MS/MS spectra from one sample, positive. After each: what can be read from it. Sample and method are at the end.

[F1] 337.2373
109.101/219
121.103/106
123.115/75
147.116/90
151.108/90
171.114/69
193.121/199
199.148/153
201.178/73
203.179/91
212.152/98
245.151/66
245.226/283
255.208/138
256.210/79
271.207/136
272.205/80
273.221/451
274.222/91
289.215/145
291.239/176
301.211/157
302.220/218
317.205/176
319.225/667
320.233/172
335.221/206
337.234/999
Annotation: Composition C20H33O4+; not identified further. Confidence 0.99. RT 312 s.
Peaks: 337.234 = C20H33O4+ (precursor); 319.225 = C20H31O3+ loss of H2O; 289.215 = C19H29O2+ loss of CH4O2; 273.221 = C19H29O+ loss of CH2O2 + H2O; 271.207 = C19H27O+ loss of CH6O3; 255.208 = C19H27+ loss of CH6O4; 245.226 = C18H29+ loss of C2H4O4; 203.179 = C15H23+; 193.121 = C12H17O2+; 147.116 = C11H15+; 123.115 = C9H15+; 109.101 = C8H13+

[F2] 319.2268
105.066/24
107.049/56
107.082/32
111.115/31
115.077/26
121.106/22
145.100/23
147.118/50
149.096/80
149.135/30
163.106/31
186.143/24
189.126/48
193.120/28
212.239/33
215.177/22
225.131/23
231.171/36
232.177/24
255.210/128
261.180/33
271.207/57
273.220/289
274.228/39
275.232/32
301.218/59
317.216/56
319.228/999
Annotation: Composition C20H31O3+; not identified further. Confidence 1.00. RT 316 s.
Peaks: 319.228 = C20H31O3+ (precursor); 301.218 = C20H29O2+ loss of H2O; 273.220 = C19H29O+ loss of CH2O2; 271.207 = C19H27O+ loss of CH4O2; 255.210 = C19H27+ loss of CH2O2 + H2O; 231.171 = C16H23O+ loss of C4H8O2; 215.177 = C16H23+; 189.126 = C13H17O+; 149.096 = C10H13O+; 147.118 = C11H15+; 145.100 = C11H13+; 111.115 = C8H15+; 107.049 = C7H7O+

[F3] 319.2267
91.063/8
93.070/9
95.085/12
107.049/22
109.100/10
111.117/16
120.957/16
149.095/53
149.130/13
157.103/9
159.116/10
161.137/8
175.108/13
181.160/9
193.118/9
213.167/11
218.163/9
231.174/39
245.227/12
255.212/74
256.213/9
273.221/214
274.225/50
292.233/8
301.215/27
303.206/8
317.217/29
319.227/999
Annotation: Composition C20H31O3+; not identified further. Confidence 1.00. RT 316 s.
Peaks: 319.227 = C20H31O3+ (precursor); 301.215 = C20H29O2+ loss of H2O; 273.221 = C19H29O+ loss of CH2O2; 255.212 = C19H27+ loss of CH2O2 + H2O; 245.227 = C18H29+ loss of C2H2O3; 231.174 = C16H23O+ loss of C4H8O2; 181.160 = C12H21O+; 159.116 = C12H15+; 157.103 = C12H13+; 149.130 = C11H17+; 149.095 = C10H13O+; 111.117 = C8H15+; 109.100 = C8H13+; 107.049 = C7H7O+; 95.085 = C7H11+; 93.070 = C7H9+

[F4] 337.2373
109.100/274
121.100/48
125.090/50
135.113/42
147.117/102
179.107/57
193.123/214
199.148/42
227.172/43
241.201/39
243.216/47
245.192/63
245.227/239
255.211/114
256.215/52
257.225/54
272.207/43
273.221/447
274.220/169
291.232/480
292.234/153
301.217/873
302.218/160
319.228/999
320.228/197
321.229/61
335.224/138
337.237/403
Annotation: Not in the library, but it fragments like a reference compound (C=CC1(C)CC(O)C2(CCC3C(C)(C(=O)O)CCCC3(C)C2=O)C1) offset by +2.0157 = +H2. That gives C20H32O4 ([M+H]+). The formula is firmer than the structure. RT 323 s.
Peaks: 337.237 = C20H33O4+ (precursor); 319.228 = C20H31O3+ loss of H2O; 301.217 = C20H29O2+ loss of 2 H2O; 291.232 = C19H31O2+ loss of CH2O2; 273.221 = C19H29O+ loss of CH2O2 + H2O; 257.225 = C19H29+ loss of CH4O4; 255.211 = C19H27+ loss of CH6O4; 245.227 = C18H29+ loss of C2H4O4; 193.123 = C12H17O2+; 147.117 = C11H15+; 121.100 = C9H13+; 109.100 = C8H13+

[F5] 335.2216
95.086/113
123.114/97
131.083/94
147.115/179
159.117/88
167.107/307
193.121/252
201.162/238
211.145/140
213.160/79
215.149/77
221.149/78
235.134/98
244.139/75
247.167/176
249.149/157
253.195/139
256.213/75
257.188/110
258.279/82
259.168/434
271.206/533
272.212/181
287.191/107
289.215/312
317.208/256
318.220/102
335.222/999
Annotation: Composition C20H31O4+; not identified further. Confidence 0.99. RT 336 s.
Peaks: 335.222 = C20H31O4+ (precursor); 317.208 = C20H29O3+ loss of H2O; 289.215 = C19H29O2+ loss of CH2O2; 271.206 = C19H27O+ loss of CH2O2 + H2O; 259.168 = C17H23O2+ loss of C3H8O2; 257.188 = C18H25O+ loss of C2H6O3; 253.195 = C19H25+ loss of CH6O4; 249.149 = C15H21O3+ loss of C5H10O; 247.167 = C16H23O2+ loss of C4H8O2; 235.134 = C14H19O3+; 201.162 = C15H21+; 193.121 = C12H17O2+; 167.107 = C10H15O2+; 159.117 = C12H15+; 147.115 = C11H15+; 95.086 = C7H11+

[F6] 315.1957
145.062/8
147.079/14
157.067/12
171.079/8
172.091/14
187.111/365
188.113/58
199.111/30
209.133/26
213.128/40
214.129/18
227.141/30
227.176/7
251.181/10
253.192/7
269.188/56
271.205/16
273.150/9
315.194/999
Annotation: 1,4a-dimethyl-9-oxo-7-propan-2-yl-3,4,10,10a-tetrahydro-2H-phenanthrene-1-carboxylic acid, C20H26O3, [M+H]+, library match (level 2). SMILES CC(C)c1ccc2c(c1)C(=O)CC1C(C)(C(=O)O)CCCC21C. RT 343 s.
Peaks: 315.194 = C20H27O3+ (precursor); 273.150 = C17H21O3+ loss of C3H6; 271.205 = C19H27O+ loss of CO2; 269.188 = C19H25O+ loss of CH2O2; 253.192 = C19H25+ loss of CH2O3; 251.181 = C19H23+ loss of CH2O2 + H2O; 227.141 = C16H19O+ loss of C4H8O2; 213.128 = C15H17O+; 209.133 = C16H17+; 199.111 = C14H15O+; 187.111 = C13H15O+; 171.079 = C12H11O+; 147.079 = C10H11O+

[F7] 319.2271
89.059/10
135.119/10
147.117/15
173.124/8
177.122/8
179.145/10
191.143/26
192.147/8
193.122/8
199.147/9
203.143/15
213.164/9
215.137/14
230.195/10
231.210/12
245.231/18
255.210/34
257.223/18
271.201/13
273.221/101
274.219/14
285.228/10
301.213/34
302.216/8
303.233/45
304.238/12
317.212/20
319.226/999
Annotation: Composition C20H31O3+; not identified further. Confidence 1.00. RT 344 s.
Peaks: 319.226 = C20H31O3+ (precursor); 301.213 = C20H29O2+ loss of H2O; 273.221 = C19H29O+ loss of CH2O2; 255.210 = C19H27+ loss of CH2O2 + H2O; 231.210 = C17H27+ loss of C3H4O3; 213.164 = C16H21+; 203.143 = C14H19O+; 199.147 = C15H19+; 193.122 = C12H17O2+; 191.143 = C13H19O+; 179.145 = C12H19O+; 147.117 = C11H15+

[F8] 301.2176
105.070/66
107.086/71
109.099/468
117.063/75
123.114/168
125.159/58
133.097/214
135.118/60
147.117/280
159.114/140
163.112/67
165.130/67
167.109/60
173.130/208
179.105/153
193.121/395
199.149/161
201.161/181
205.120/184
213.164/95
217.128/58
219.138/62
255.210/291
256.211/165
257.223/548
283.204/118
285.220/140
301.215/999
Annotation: Composition C20H29O2+; not identified further. Confidence 0.97. RT 352 s.
Peaks: 301.215 = C20H29O2+ (precursor); 283.204 = C20H27O+ loss of H2O; 257.223 = C19H29+ loss of CO2; 255.210 = C19H27+ loss of CH2O2; 219.138 = C14H19O2+ loss of C6H10; 213.164 = C16H21+ loss of C4H8O2; 205.120 = C13H17O2+ loss of C7H12; 201.161 = C15H21+; 199.149 = C15H19+; 193.121 = C12H17O2+; 179.105 = C11H15O2+; 163.112 = C11H15O+; 147.117 = C11H15+; 135.118 = C10H15+; 109.099 = C8H13+; 107.086 = C8H11+; 105.070 = C8H9+

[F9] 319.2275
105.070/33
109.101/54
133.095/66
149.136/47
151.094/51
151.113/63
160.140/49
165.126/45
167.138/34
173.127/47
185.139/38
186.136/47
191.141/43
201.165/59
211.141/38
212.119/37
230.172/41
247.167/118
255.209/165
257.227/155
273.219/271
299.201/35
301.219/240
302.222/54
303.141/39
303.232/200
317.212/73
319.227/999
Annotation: Composition C20H31O3+; not identified further. Confidence 1.00. RT 353 s.
Peaks: 319.227 = C20H31O3+ (precursor); 301.219 = C20H29O2+ loss of H2O; 273.219 = C19H29O+ loss of CH2O2; 257.227 = C19H29+ loss of CH2O3; 255.209 = C19H27+ loss of CH2O2 + H2O; 247.167 = C16H23O2+ loss of C4H8O; 201.165 = C15H21+; 191.141 = C13H19O+; 165.126 = C11H17O+; 151.113 = C10H15O+; 109.101 = C8H13+; 105.070 = C8H9+

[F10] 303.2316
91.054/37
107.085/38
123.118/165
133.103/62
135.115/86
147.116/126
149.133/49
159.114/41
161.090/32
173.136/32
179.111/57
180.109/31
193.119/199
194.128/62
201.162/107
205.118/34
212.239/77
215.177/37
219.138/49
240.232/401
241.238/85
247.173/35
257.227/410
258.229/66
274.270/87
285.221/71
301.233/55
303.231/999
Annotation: Composition C20H31O2+; not identified further. Confidence 1.00. RT 362 s.
Peaks: 303.231 = C20H31O2+ (precursor); 285.221 = C20H29O+ loss of H2O; 257.227 = C19H29+ loss of CH2O2; 219.138 = C14H19O2+ loss of C6H12; 215.177 = C16H23+ loss of C4H8O2; 201.162 = C15H21+; 149.133 = C11H17+; 147.116 = C11H15+; 135.115 = C10H15+; 133.103 = C10H13+; 123.118 = C9H15+; 107.085 = C8H11+; 91.054 = C7H7+

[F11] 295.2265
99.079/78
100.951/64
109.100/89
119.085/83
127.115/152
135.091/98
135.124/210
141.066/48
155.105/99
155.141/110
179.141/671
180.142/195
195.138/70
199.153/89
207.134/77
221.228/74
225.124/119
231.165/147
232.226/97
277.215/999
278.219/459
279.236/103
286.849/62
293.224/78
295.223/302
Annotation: Ion C18H31O3+, likely [M+H]+ of C18H30O3; structure open. Confidence 0.95. RT 366 s.
Peaks: 295.223 = C18H31O3+ (precursor); 277.215 = C18H29O2+ loss of H2O; 221.228 = C16H29+ loss of C2H2O3; 195.138 = C12H19O2+; 179.141 = C12H19O+; 155.141 = C10H19O+; 155.105 = C9H15O2+; 119.085 = C9H11+; 109.100 = C8H13+; 99.079 = C6H11O+

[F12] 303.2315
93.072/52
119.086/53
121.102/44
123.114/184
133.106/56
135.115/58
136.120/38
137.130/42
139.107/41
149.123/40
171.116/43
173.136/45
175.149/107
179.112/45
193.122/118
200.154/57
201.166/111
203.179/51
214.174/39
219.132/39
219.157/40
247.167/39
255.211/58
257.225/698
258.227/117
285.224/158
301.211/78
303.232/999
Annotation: Composition C20H31O2+; not identified further. Confidence 1.00. RT 367 s.
Peaks: 303.232 = C20H31O2+ (precursor); 285.224 = C20H29O+ loss of H2O; 257.225 = C19H29+ loss of CH2O2; 255.211 = C19H27+ loss of CH4O2; 247.167 = C16H23O2+ loss of C4H8; 203.179 = C15H23+; 201.166 = C15H21+; 193.122 = C12H17O2+; 175.149 = C13H19+; 171.116 = C13H15+; 137.130 = C10H17+; 135.115 = C10H15+; 121.102 = C9H13+; 119.086 = C9H11+

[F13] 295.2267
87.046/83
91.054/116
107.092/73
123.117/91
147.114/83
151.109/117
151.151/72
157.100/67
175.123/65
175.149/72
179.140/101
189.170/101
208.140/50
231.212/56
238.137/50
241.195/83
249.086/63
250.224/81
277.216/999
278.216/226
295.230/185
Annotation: Composition C18H31O3+; not identified further. Confidence 0.99. RT 369 s.
Peaks: 295.230 = C18H31O3+ (precursor); 277.216 = C18H29O2+ loss of H2O; 241.195 = C18H25+ loss of 3 H2O; 231.212 = C17H27+ loss of CH2O2 + H2O; 175.149 = C13H19+; 157.100 = C12H13+; 123.117 = C9H15+; 91.054 = C7H7+

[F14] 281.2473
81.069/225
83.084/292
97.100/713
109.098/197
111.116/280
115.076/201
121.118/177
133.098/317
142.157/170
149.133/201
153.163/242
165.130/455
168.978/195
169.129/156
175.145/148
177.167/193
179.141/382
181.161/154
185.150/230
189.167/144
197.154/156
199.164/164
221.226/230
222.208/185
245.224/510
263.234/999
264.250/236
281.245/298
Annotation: Composition C18H33O2+; not identified further. Confidence 1.00. RT 375 s.
Peaks: 281.245 = C18H33O2+ (precursor); 263.234 = C18H31O+ loss of H2O; 245.224 = C18H29+ loss of 2 H2O; 221.226 = C16H29+ loss of C2H4O2; 197.154 = C12H21O2+ loss of C6H12; 181.161 = C12H21O+; 179.141 = C12H19O+; 153.163 = C11H21+; 149.133 = C11H17+; 115.076 = C6H11O2+; 111.116 = C8H15+; 97.100 = C7H13+; 83.084 = C6H11+; 81.069 = C6H9+

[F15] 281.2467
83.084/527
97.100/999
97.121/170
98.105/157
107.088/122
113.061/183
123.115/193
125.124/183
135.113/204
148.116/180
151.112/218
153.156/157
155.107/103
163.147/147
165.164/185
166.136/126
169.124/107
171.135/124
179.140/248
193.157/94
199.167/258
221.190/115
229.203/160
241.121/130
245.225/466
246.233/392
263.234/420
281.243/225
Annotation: Composition C18H33O2+; not identified further. Confidence 0.99. RT 376 s.
Peaks: 263.234 = C18H31O+ loss of H2O; 245.225 = C18H29+ loss of 2 H2O; 221.190 = C15H25O+ loss of C3H8O; 199.167 = C12H23O2+ loss of C6H10; 193.157 = C13H21O+ loss of C5H12O; 165.164 = C12H21+; 163.147 = C12H19+; 155.107 = C9H15O2+; 151.112 = C10H15O+; 123.115 = C9H15+; 113.061 = C6H9O2+; 97.100 = C7H13+; 83.084 = C6H11+

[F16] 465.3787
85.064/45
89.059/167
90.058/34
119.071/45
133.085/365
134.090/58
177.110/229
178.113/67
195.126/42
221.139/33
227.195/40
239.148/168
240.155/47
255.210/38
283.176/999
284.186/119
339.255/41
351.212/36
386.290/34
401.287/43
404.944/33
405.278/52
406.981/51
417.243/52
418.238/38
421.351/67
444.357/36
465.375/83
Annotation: Ion C25H53O7+, likely [M+H]+ of C25H52O7; structure open. Confidence 0.92. RT 418 s.
Peaks: 465.375 = C25H53O7+ (precursor); 421.351 = C23H49O6+ loss of C2H4O; 283.176 = C12H27O7+; 239.148 = C10H23O6+; 119.071 = C5H11O3+; 85.064 = C5H9O+
Ranked candidates for C25H52O7 [M+H]+: CCCCCCCCCCCCCOCCOCCOCCOCCOCCOCCO (8%); CCCCCCCCC(CCCC)OCCOCCOCCOCCOCCOCCO (4%); CCCCCCCC(CCCCC)OCCOCCOCCOCCOCCOCCO (4%); CCCCCCCCCCCC(C)OCCOCCOCCOCCOCCOCCO (in silico) (3%); none of these (81%)

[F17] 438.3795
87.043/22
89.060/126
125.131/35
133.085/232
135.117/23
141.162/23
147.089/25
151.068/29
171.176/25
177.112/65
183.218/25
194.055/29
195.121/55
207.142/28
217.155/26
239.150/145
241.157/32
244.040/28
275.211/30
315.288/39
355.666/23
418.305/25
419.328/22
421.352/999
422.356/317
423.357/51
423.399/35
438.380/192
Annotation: Ion C23H52NO6+, likely [M+NH4]+ of C23H48O6; structure open. Confidence 0.93. RT 423 s.
Peaks: 438.380 = C23H52NO6+ (precursor); 421.352 = C23H49O6+ loss of NH3; 239.150 = C10H23O6+; 195.121 = C8H19O5+
Ranked candidates for C23H48O6 [M+NH4]+: 2-[2-[2-[2-(2-tridecoxyethoxy)ethoxy]ethoxy]ethoxy]ethanol, CCCCCCCCCCCCCOCCOCCOCCOCCOCCO (37%); CCCCCCCCCCC(C)COCCOCCOCCOCCOCCO (in silico) (3%); none of these (60%)

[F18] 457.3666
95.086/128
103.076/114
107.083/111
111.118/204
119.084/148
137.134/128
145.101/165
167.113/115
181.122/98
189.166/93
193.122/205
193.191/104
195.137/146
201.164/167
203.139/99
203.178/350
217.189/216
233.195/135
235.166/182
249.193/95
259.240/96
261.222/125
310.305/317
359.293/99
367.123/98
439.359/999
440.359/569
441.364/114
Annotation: Composition C30H49O3+; not identified further. Confidence 0.95. RT 437 s.
Peaks: 439.359 = C30H47O2+ loss of H2O; 359.293 = C24H39O2+ loss of C6H10O; 261.222 = C18H29O+; 259.240 = C19H31+; 203.178 = C15H23+; 201.164 = C15H21+; 195.137 = C12H19O2+; 193.122 = C12H17O2+; 189.166 = C14H21+; 181.122 = C11H17O2+; 145.101 = C11H13+; 137.134 = C10H17+; 119.084 = C9H11+; 111.118 = C8H15+; 103.076 = C5H11O2+; 95.086 = C7H11+
Ranked candidates for C30H48O3 [M+H]+: Isomangiferolic acid, CC(=CCCC(C)C1CCC2(C)C3CCC4C(C)(C)C(O)CCC45CC35CCC12C)C(=O)O (9%); C=C(C)C1CCC2(C)C(CCC3C4C5OCC4(CCC5(C)C)CCC32C)C1(C)CCC(=O)O (5%); none of these (86%)

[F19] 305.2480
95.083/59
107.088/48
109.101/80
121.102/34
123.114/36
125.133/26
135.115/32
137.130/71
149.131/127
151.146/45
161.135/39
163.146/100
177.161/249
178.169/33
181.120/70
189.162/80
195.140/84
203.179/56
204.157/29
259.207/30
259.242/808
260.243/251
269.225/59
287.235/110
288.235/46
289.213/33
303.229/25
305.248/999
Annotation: Ion C20H33O2+, likely [M+H]+ of C20H32O2; structure open. Confidence 0.94. RT 443 s.
Peaks: 305.248 = C20H33O2+ (precursor); 289.213 = C19H29O2+ loss of CH4; 287.235 = C20H31O+ loss of H2O; 269.225 = C20H29+ loss of 2 H2O; 259.242 = C19H31+ loss of CH2O2; 203.179 = C15H23+; 195.140 = C12H19O2+; 189.162 = C14H21+; 181.120 = C11H17O2+; 163.146 = C12H19+; 149.131 = C11H17+; 121.102 = C9H13+; 109.101 = C8H13+
Ranked candidates for C20H32O2 [M+H]+: 8-Abietenic acid, CC(C)C1CCC2=C(CCC3C(C)(C(=O)O)CCCC23C)C1 (23%); Dihydroisopimaric acid, CCC1(C)CCC2C(=CCC3C(C)(C(=O)O)CCCC23C)C1 (7%); none of these (70%)

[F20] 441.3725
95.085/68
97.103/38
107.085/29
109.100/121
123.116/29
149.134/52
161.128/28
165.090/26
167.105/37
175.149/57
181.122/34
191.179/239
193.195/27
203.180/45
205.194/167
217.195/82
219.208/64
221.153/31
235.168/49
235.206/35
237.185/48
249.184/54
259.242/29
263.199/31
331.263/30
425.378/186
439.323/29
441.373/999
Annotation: Composition C30H49O2+; not identified further. Confidence 0.95. RT 452 s.
Peaks: 441.373 = C30H49O2+ (precursor); 331.263 = C22H35O2+; 263.199 = C17H27O2+; 259.242 = C19H31+; 249.184 = C16H25O2+; 237.185 = C15H25O2+; 235.206 = C16H27O+; 235.168 = C15H23O2+; 221.153 = C14H21O2+; 219.208 = C16H27+; 217.195 = C16H25+; 205.194 = C15H25+; 203.180 = C15H23+; 193.195 = C14H25+; 191.179 = C14H23+; 181.122 = C11H17O2+; 175.149 = C13H19+; 167.105 = C10H15O2+; 165.090 = C10H13O2+; 149.134 = C11H17+; 123.116 = C9H15+; 109.100 = C8H13+; 107.085 = C8H11+; 95.085 = C7H11+
Ranked candidates for C30H48O2 [M+H]+: Roburic acid, C=C(C)C1CCC2(C)C(CC=C3C4C(C)C(C)CCC4(C)CCC32C)C1(C)CCC(=O)O (18%); none of these (82%)

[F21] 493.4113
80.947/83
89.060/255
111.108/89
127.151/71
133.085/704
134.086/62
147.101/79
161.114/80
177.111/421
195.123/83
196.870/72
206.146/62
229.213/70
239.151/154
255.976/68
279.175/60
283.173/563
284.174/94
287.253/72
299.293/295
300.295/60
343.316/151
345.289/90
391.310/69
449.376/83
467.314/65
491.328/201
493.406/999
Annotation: Ion C27H57O7+, likely [M+H]+ of C27H56O7; structure open. Confidence 0.93. RT 461 s.
Peaks: 493.406 = C27H57O7+ (precursor); 299.293 = C19H39O2+; 283.173 = C12H27O7+; 239.151 = C10H23O6+; 195.123 = C8H19O5+; 147.101 = C7H15O3+
Ranked candidates for C27H56O7 [M+H]+: CCCCCCCCCCCCCCCOCCOCCOCCOCCOCCOCCO (45%); CC(C)CCCC(C)CCCC(C)CCOCCOCCOCCOCCOCCOCCO (4%); none of these (51%)

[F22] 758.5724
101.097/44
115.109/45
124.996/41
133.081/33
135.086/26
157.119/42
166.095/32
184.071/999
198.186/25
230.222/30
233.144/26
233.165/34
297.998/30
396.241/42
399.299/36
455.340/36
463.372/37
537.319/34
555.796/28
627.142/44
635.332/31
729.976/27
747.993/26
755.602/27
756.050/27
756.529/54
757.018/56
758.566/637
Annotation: Level 3: PC 34:2 | C42H80NO8P | [M+H]+. RT 468 s.
Peaks: 758.566 = C42H81NO8P+ (precursor); 184.071 = C5H15NO4P+; 101.097 = C6H13O+

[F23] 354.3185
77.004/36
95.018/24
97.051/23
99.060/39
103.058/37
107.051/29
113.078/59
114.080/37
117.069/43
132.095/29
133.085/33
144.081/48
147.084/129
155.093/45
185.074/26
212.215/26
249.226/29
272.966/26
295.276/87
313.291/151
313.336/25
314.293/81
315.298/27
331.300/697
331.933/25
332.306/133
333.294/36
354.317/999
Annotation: No confident match or formula. RT 483 s.

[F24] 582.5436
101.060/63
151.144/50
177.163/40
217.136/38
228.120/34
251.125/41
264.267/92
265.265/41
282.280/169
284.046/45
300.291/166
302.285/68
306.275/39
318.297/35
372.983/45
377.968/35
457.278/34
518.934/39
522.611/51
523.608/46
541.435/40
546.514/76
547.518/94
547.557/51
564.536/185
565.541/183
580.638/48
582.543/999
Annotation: Composition C36H72NO4+; not identified further. Confidence 0.98. RT 576 s.
Peaks: 582.543 = C36H72NO4+ (precursor); 564.536 = C36H70NO3+ loss of H2O; 318.297 = C18H40NO3+; 306.275 = C20H36NO+; 302.285 = C21H36N+; 300.291 = C18H38NO2+; 282.280 = C18H36NO+; 264.267 = C18H34N+; 177.163 = C13H21+; 101.060 = C5H9O2+

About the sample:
Sample origin: Homo sapiens
MS platform: maXis
Preparation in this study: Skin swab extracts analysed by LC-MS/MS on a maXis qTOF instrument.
Sample: material: skin swab extract
Title: skin swabs
